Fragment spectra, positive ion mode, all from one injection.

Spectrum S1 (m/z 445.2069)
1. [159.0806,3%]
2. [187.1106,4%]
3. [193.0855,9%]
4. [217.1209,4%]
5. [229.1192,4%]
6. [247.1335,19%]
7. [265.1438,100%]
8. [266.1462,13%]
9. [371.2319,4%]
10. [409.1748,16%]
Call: [M+H]+ of C21H32O10; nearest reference CC(C=CC1(O)C2(C)COC1(C)CC(OC1OC(CO)C(O)C(O)C1O)C2)=CC(=O)O, or a close isomer. tR 2.5 min.
Annotated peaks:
187.1106 C13H15O+
193.0855 C11H13O3+
217.1209 C14H17O2+
247.1335 C15H19O3+
265.1438 C15H21O4+

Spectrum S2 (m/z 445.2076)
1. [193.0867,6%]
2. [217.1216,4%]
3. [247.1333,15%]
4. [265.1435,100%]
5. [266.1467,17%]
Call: Level 2: C21H32O10 | [M+H]+ | CC(C=CC1(O)C2(C)COC1(C)CC(OC1OC(CO)C(O)C(O)C1O)C2)=CC(=O)O No standard was run, so an isomer is possible. tR 2.6 min.
Annotated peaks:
193.0867 C11H13O3+
217.1216 C14H17O2+
247.1333 C15H19O3+
265.1435 C15H21O4+

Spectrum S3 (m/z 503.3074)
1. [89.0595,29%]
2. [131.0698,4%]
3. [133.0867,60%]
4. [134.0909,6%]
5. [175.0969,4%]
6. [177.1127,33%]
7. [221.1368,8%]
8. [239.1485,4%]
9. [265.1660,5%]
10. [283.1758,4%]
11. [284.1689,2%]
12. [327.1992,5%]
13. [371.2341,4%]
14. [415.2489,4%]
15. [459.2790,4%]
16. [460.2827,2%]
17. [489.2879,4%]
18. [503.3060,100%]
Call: C22H46O12, [M+H]+: undecaethylene glycol or an isomer (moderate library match). OCCOCCOCCOCCOCCOCCOCCOCCOCCOCCOCCO. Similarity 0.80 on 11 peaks. tR 2.7 min.
Annotated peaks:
89.0595 C4H9O2+
131.0698 C6H11O3+
133.0867 C6H13O3+
175.0969 C8H15O4+
177.1127 C8H17O4+
221.1368 C10H21O5+
239.1485 C10H23O6+
265.1660 C12H25O6+
283.1758 C12H27O7+
327.1992 C14H31O8+
503.3060 C22H47O12+ (precursor)

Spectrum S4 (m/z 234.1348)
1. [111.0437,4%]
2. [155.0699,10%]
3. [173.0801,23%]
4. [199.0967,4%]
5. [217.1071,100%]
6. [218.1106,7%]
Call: Ion formula C10H20NO5+; adduct and structure open. Confidence 1.00. tR 2.7 min.
Annotated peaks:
111.0437 C6H7O2+
155.0699 C8H11O3+ loss of C2H9NO2
173.0801 C8H13O4+ loss of C2H7NO
217.1071 C10H17O5+ loss of NH3

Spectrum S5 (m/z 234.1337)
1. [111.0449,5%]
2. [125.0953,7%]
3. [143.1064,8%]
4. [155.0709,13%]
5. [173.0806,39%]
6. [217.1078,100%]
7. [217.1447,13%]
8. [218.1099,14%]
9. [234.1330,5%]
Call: Ion formula C10H20NO5+; adduct and structure open. Confidence 1.00. tR 2.7 min.
Annotated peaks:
111.0449 C6H7O2+
125.0953 C8H13O+
143.1064 C8H15O2+ loss of C2H5NO3
155.0709 C8H11O3+ loss of C2H9NO2
173.0806 C8H13O4+ loss of C2H7NO
217.1078 C10H17O5+ loss of NH3
234.1330 C10H20NO5+ (precursor)

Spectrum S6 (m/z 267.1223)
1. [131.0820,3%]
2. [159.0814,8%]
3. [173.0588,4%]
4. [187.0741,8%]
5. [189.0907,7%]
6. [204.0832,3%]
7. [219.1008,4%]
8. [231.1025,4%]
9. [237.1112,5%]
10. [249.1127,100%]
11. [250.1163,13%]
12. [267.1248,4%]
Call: C14H19O5+; most likely C14H18O5 as [M+H]+. No structure assigned. Confidence 0.94. tR 2.7 min.
Annotated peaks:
159.0814 C11H11O+
173.0588 C11H9O2+ loss of C3H10O3
187.0741 C12H11O2+ loss of C2H8O3
189.0907 C12H13O2+ loss of C2H6O3
219.1008 C13H15O3+ loss of CH4O2
231.1025 C14H15O3+ loss of 2 H2O
237.1112 C13H17O4+ loss of CH2O
249.1127 C14H17O4+ loss of H2O
267.1248 C14H19O5+ (precursor)

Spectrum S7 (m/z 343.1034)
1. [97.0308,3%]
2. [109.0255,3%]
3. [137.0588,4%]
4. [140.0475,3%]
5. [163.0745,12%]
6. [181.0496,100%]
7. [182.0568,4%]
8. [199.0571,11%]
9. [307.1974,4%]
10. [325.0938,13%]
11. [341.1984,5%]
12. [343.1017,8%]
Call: Ion formula C15H19O9+; adduct and structure open. Confidence 0.99. tR 2.9 min.
Annotated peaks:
163.0745 C10H11O2+
181.0496 C9H9O4+
325.0938 C15H17O8+ loss of H2O
343.1017 C15H19O9+ (precursor)

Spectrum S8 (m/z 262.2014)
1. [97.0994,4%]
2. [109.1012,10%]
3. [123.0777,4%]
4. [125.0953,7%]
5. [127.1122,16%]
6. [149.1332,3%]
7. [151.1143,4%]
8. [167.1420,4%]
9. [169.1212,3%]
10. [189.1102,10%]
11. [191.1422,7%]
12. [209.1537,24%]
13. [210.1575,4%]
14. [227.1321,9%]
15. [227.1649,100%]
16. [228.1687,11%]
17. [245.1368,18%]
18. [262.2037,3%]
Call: C13H28NO4+; most likely C13H24O4 as [M+NH4]+. No structure assigned. Confidence 0.98. tR 3.0 min.
Annotated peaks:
109.1012 C8H13+
125.0953 C8H13O+
127.1122 C8H15O+
191.1422 C13H19O+ loss of H9NO3
209.1537 C13H21O2+ loss of 2 H2O + NH3
227.1649 C13H23O3+ loss of H2O + NH3
262.2037 C13H28NO4+ (precursor)

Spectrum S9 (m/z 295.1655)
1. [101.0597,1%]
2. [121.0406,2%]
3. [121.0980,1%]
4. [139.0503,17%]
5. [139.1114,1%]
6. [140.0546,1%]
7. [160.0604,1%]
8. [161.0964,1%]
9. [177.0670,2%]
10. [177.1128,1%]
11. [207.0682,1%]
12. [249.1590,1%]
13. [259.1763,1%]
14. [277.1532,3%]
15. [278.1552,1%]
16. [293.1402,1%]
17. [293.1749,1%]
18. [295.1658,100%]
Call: C15H23N2O4+; most likely C15H22N2O4 as [M+H]+. No structure assigned. Confidence 0.86. tR 3.2 min.
Annotated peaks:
101.0597 C5H9O2+
121.0406 C6H5N2O+
139.0503 C6H7N2O2+
139.1114 C9H15O+
160.0604 C6H10NO4+
161.0964 C11H13O+
177.0670 C9H9N2O2+
249.1590 C14H21N2O2+ loss of CH2O2
277.1532 C15H21N2O3+ loss of H2O
295.1658 C15H23N2O4+ (precursor)

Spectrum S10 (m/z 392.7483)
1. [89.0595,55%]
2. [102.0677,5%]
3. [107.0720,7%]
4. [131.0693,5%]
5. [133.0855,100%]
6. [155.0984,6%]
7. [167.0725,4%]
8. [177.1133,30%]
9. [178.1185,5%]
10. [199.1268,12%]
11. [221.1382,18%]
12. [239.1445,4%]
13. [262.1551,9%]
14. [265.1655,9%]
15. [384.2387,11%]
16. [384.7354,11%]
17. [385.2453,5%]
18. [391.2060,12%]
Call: No annotation. tR 3.3 min.

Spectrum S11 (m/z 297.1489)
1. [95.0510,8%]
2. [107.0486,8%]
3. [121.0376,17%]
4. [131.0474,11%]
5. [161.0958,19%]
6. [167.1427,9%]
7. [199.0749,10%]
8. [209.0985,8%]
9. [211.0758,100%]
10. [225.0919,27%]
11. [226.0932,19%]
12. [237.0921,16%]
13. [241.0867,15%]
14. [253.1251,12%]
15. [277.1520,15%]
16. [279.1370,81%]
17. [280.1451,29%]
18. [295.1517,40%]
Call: C19H21O3+; most likely C19H20O3 as [M+H]+. No structure assigned. Confidence 0.93. tR 3.6 min.
Annotated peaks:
107.0486 C7H7O+
161.0958 C11H13O+
199.0749 C13H11O2+ loss of C6H10O
211.0758 C14H11O2+ loss of C5H10O
225.0919 C15H13O2+ loss of C4H8O
237.0921 C16H13O2+ loss of C3H8O
241.0867 C15H13O3+ loss of C4H8
279.1370 C19H19O2+ loss of H2O
280.1451 C19H20O2+•
Structure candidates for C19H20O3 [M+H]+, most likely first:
Acerogenin L, O=C1CCCCc2ccc(cc2)Oc2cc(ccc2O)CC1, p=0.11
Oc1ccc2cc1Oc1ccc(cc1)CCC(O)CCC=C2 (in silico), p=0.05
none of these, p=0.84

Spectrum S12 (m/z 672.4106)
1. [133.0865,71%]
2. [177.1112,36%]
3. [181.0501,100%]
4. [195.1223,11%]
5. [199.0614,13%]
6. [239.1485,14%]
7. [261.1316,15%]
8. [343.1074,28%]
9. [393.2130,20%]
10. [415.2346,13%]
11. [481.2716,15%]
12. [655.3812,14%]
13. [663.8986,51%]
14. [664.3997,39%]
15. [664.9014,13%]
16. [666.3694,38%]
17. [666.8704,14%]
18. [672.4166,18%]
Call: Unassigned. tR 3.6 min.

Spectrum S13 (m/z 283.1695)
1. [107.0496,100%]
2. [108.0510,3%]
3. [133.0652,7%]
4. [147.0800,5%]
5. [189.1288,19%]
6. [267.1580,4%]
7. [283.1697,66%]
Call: Ion formula C19H23O2+; adduct and structure open. Confidence 1.00. tR 3.8 min.
Annotated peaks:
107.0496 C7H7O+
133.0652 C9H9O+
147.0800 C10H11O+
189.1288 C13H17O+ loss of C6H6O
283.1697 C19H23O2+ (precursor)

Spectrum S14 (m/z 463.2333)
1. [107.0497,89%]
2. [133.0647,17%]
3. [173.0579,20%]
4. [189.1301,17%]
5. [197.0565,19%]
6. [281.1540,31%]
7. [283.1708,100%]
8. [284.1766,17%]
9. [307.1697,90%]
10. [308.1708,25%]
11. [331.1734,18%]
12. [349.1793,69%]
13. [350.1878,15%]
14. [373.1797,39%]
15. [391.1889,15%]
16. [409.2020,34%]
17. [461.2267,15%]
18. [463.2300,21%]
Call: C25H35O8+; most likely C25H34O8 as [M+H]+. No structure assigned. Confidence 0.95. tR 3.8 min.
Annotated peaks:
107.0497 C7H7O+
133.0647 C9H9O+
281.1540 C19H21O2+
283.1708 C19H23O2+
331.1734 C16H27O7+
349.1793 C23H25O3+
350.1878 C23H26O3+•
373.1797 C25H25O3+ loss of H10O5
391.1889 C25H27O4+ loss of H8O4
409.2020 C25H29O5+ loss of 3 H2O
Structure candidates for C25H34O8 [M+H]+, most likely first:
OCC1OC(OC(CCCCc2ccc(O)cc2)CCc2ccc(O)cc2)C(O)C(O)C1O, p=0.10
none of these, p=0.90

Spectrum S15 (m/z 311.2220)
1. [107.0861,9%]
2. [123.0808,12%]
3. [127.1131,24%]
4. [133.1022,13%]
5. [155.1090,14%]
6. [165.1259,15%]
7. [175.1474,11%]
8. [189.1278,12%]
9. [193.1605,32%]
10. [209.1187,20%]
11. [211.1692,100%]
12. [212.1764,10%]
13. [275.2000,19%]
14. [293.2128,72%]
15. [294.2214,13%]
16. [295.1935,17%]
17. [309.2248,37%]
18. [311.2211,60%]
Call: Ion formula C18H31O4+; adduct and structure open. Confidence 0.99. tR 3.9 min.
Annotated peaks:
107.0861 C8H11+
123.0808 C8H11O+
127.1131 C8H15O+
133.1022 C10H13+
175.1474 C13H19+
209.1187 C12H17O3+
211.1692 C13H23O2+
275.2000 C18H27O2+ loss of 2 H2O
293.2128 C18H29O3+ loss of H2O
294.2214 C18H30O3+•
311.2211 C18H31O4+ (precursor)

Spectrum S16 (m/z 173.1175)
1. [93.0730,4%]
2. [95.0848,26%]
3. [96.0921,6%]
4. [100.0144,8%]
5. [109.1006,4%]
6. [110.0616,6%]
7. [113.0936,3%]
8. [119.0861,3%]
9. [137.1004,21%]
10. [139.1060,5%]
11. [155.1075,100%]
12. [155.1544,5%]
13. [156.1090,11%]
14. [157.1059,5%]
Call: C9H17O3+; most likely C9H16O3 as [M+H]+. No structure assigned. Confidence 0.94. tR 3.9 min.
Annotated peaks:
95.0848 C7H11+ loss of C2H6O3
155.1075 C9H15O2+ loss of H2O
Structure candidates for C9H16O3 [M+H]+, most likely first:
4-oxononanoic acid, CCCCCC(=O)CCC(=O)O, p=0.20
6-(2-hydroxybutyl)oxan-2-one, CCC(O)CC1CCCC(=O)O1, p=0.06
none of these, p=0.74

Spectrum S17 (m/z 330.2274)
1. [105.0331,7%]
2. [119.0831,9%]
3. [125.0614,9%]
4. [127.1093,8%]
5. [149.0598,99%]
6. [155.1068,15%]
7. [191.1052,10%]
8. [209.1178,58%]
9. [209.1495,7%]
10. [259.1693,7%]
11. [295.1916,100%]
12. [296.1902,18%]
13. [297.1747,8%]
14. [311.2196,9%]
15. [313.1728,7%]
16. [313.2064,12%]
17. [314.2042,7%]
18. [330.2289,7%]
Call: C17H32NO5+; most likely C17H28O5 as [M+NH4]+. No structure assigned. Confidence 0.92. tR 3.9 min.
Annotated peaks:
105.0331 C7H5O+
149.0598 C9H9O2+
155.1068 C9H15O2+
259.1693 C17H23O2+ loss of H9NO3
295.1916 C17H27O4+ loss of H2O + NH3
330.2289 C17H32NO5+ (precursor)

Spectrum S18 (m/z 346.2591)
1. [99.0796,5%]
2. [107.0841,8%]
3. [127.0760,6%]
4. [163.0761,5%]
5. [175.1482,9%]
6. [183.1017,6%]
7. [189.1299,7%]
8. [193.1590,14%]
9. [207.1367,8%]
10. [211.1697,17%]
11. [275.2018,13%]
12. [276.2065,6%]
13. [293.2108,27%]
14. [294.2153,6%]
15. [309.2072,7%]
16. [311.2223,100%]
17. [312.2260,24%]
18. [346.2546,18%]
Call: C18H36NO5+; most likely C18H32O5 as [M+NH4]+. No structure assigned. Confidence 0.95. tR 3.9 min.
Annotated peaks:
99.0796 C6H11O+
127.0760 C7H11O2+
163.0761 C10H11O2+
175.1482 C13H19+
183.1017 C10H15O3+
211.1697 C13H23O2+
275.2018 C18H27O2+ loss of H9NO3
293.2108 C18H29O3+ loss of 2 H2O + NH3
311.2223 C18H31O4+ loss of H2O + NH3

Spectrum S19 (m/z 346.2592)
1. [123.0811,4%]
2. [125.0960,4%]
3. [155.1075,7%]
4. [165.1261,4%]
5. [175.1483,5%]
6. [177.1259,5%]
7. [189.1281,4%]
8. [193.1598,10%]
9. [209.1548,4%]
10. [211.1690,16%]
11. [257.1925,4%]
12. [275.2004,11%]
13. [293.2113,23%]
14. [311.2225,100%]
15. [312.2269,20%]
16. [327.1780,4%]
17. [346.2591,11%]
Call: C18H36NO5+; most likely C18H32O5 as [M+NH4]+. No structure assigned. Confidence 0.96. tR 3.9 min.
Annotated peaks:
155.1075 C9H15O2+
175.1483 C13H19+
189.1281 C13H17O+
211.1690 C13H23O2+
275.2004 C18H27O2+ loss of H9NO3
293.2113 C18H29O3+ loss of 2 H2O + NH3
311.2225 C18H31O4+ loss of H2O + NH3
346.2591 C18H36NO5+ (precursor)

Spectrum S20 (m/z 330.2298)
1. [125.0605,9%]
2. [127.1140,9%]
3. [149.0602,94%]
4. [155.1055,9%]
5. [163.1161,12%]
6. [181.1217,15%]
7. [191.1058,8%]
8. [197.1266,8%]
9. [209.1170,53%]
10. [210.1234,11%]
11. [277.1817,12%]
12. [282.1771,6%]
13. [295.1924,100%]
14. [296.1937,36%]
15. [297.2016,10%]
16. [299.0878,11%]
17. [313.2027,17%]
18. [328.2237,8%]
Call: C17H32NO5+; most likely C17H28O5 as [M+NH4]+. No structure assigned. Confidence 0.94. tR 3.9 min.
Annotated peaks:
125.0605 C7H9O2+
149.0602 C9H9O2+
155.1055 C9H15O2+
181.1217 C11H17O2+
277.1817 C17H25O3+ loss of 2 H2O + NH3
295.1924 C17H27O4+ loss of H2O + NH3
313.2027 C17H29O5+ loss of NH3

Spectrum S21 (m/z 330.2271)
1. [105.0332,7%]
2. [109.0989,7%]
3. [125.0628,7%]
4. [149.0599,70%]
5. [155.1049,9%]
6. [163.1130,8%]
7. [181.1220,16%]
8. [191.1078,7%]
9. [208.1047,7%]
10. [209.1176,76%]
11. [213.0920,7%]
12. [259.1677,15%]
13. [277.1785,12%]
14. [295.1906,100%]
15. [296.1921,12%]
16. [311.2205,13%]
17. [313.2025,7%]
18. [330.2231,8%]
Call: C17H32NO5+; most likely C17H28O5 as [M+NH4]+. No structure assigned. Confidence 0.92. tR 4.0 min.
Annotated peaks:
105.0332 C7H5O+
149.0599 C9H9O2+
163.1130 C11H15O+
181.1220 C11H17O2+
259.1677 C17H23O2+ loss of H9NO3
277.1785 C17H25O3+ loss of 2 H2O + NH3
295.1906 C17H27O4+ loss of H2O + NH3
313.2025 C17H29O5+ loss of NH3

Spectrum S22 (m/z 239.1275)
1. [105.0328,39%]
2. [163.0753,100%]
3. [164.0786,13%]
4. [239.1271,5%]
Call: C13H19O4+; most likely C13H18O4 as [M+H]+. No structure assigned. Class: Benzene and substituted derivatives. Confidence 1.00. tR 4.2 min.
Annotated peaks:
105.0328 C7H5O+
163.0753 C10H11O2+ loss of C3H8O2
239.1271 C13H19O4+ (precursor)
Structure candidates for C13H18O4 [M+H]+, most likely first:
1-(2-hydroxypropoxy)propan-2-yl benzoate, CC(O)COCC(C)OC(=O)c1ccccc1, p=0.30
3-(3-hydroxypropoxy)propyl benzoate, O=C(OCCCOCCCO)c1ccccc1, p=0.12
2-(2-hydroxypropoxy)propyl benzoate, CC(O)COC(C)COC(=O)c1ccccc1, p=0.06
1-(1-hydroxypropan-2-yloxy)propan-2-yl benzoate, CC(CO)OCC(C)OC(=O)c1ccccc1, p=0.06
2-(1-hydroxypropan-2-yloxy)propyl benzoate, CC(CO)OC(C)COC(=O)c1ccccc1, p=0.03
none of these, p=0.43

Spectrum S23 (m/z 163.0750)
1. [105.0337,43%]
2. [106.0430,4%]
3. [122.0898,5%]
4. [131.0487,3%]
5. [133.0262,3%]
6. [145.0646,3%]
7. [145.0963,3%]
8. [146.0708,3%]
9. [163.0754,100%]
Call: Ion formula C10H11O2+; adduct and structure open. Possibly formed in the source. Confidence 0.97. tR 4.2 min.
Annotated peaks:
105.0337 C7H5O+ loss of C3H6O
131.0487 C9H7O+ loss of CH4O
145.0646 C10H9O+ loss of H2O
163.0754 C10H11O2+ (precursor)

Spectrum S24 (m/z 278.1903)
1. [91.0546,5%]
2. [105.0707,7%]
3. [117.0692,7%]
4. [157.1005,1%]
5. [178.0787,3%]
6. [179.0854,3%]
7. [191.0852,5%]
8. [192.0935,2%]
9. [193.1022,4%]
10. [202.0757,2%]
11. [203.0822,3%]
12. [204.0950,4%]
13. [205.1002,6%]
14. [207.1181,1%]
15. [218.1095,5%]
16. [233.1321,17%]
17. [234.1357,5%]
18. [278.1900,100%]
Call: Ion formula C20H24N+; adduct and structure open. Confidence 1.00. tR 4.2 min.
Annotated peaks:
91.0546 C7H7+
105.0707 C8H9+
117.0692 C9H9+
157.1005 C12H13+
178.0787 C14H10+•
179.0854 C14H11+ loss of C6H13N
191.0852 C15H11+ loss of C5H13N
192.0935 C15H12+•
193.1022 C15H13+ loss of C5H11N
204.0950 C16H12+•
205.1002 C16H13+ loss of C4H11N
207.1181 C16H15+ loss of C4H9N
218.1095 C17H14+•
233.1321 C18H17+ loss of C2H7N
278.1900 C20H24N+ (precursor)

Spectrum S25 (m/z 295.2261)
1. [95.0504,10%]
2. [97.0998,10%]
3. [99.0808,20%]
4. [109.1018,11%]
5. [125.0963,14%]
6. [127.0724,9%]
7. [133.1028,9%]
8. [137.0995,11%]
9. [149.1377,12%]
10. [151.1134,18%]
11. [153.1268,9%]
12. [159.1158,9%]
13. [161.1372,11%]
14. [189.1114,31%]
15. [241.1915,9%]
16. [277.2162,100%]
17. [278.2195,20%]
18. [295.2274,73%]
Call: Ion formula C18H31O3+; adduct and structure open. Confidence 1.00. tR 4.3 min.
Annotated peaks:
95.0504 C6H7O+
99.0808 C6H11O+
109.1018 C8H13+
125.0963 C8H13O+
153.1268 C10H17O+
159.1158 C12H15+
277.2162 C18H29O2+ loss of H2O
295.2274 C18H31O3+ (precursor)

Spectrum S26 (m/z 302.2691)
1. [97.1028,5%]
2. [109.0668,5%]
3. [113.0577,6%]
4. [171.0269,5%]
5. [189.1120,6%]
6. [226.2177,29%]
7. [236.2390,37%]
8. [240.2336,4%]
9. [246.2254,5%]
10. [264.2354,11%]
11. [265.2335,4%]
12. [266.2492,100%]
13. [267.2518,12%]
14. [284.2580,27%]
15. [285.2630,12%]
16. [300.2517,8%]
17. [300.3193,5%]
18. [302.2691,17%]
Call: C17H36NO3+; most likely C17H35NO3 as [M+H]+. No structure assigned. Confidence 0.90. tR 4.8 min.
Annotated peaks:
226.2177 C14H28NO+ loss of C3H8O2
236.2390 C16H30N+ loss of CH6O3
240.2336 C15H30NO+ loss of C2H6O2
266.2492 C17H32NO+ loss of 2 H2O
284.2580 C17H34NO2+ loss of H2O
302.2691 C17H36NO3+ (precursor)
Structure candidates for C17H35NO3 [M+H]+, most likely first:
2-(hydroxymethyl)-6-undecylpiperidine-3,4-diol, CCCCCCCCCCCC1CC(O)C(O)C(CO)N1, p=0.07
2-dodecyl-5-(hydroxymethyl)pyrrolidine-3,4-diol, CCCCCCCCCCCCC1NC(CO)C(O)C1O, p=0.06
none of these, p=0.87

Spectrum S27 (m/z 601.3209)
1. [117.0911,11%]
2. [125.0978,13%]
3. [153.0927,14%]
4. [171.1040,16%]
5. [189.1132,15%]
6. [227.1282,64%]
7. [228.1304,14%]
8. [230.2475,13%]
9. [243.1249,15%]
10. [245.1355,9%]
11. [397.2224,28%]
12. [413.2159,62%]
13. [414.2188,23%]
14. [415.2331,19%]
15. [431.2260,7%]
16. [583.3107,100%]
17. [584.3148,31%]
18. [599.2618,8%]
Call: Not annotated. tR 5.3 min.

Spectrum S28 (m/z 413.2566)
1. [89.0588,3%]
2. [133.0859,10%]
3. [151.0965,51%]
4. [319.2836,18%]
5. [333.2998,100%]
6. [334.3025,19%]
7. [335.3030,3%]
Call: C19H41O7S+; most likely C19H40O7S as [M+H]+. No structure assigned. Confidence 0.95. tR 6.0 min.
Annotated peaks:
133.0859 C6H13O3+
151.0965 C6H15O4+
319.2836 C18H39O4+ loss of CH2O3S
333.2998 C19H41O4+ loss of SO3
Structure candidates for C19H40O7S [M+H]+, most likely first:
2-[2-(2-tridecoxyethoxy)ethoxy]ethyl hydrogen sulfate, CCCCCCCCCCCCCOCCOCCOCCOS(=O)(=O)O, p=0.48
none of these, p=0.52

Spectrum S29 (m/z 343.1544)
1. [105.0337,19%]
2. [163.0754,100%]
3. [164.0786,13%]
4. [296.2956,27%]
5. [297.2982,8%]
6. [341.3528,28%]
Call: [M+H]+ of C20H22O5: Di(propylene glycol) dibenzoate, CC(COCC(C)OC(=O)c1ccccc1)OC(=O)c1ccccc1, or an isomer much like it. Class: Benzene and substituted derivatives. Confidence 0.92. tR 6.1 min.
Annotated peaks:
105.0337 C7H5O+
163.0754 C10H11O2+
Structure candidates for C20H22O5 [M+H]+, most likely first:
Di(propylene glycol) dibenzoate, CC(COCC(C)OC(=O)c1ccccc1)OC(=O)c1ccccc1, p=0.44
2-(2-benzoyloxypropoxy)propyl benzoate, CC(COC(=O)c1ccccc1)OCC(C)OC(=O)c1ccccc1, p=0.17
2-(1-benzoyloxypropan-2-yloxy)propyl benzoate, CC(COC(=O)c1ccccc1)OC(C)COC(=O)c1ccccc1, p=0.10
3-(3-benzoyloxypropoxy)propyl benzoate, O=C(OCCCOCCCOC(=O)c1ccccc1)c1ccccc1, p=0.07
none of these, p=0.22

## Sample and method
Source given for the study: Homo sapiens
Instrument: maXis
Preparation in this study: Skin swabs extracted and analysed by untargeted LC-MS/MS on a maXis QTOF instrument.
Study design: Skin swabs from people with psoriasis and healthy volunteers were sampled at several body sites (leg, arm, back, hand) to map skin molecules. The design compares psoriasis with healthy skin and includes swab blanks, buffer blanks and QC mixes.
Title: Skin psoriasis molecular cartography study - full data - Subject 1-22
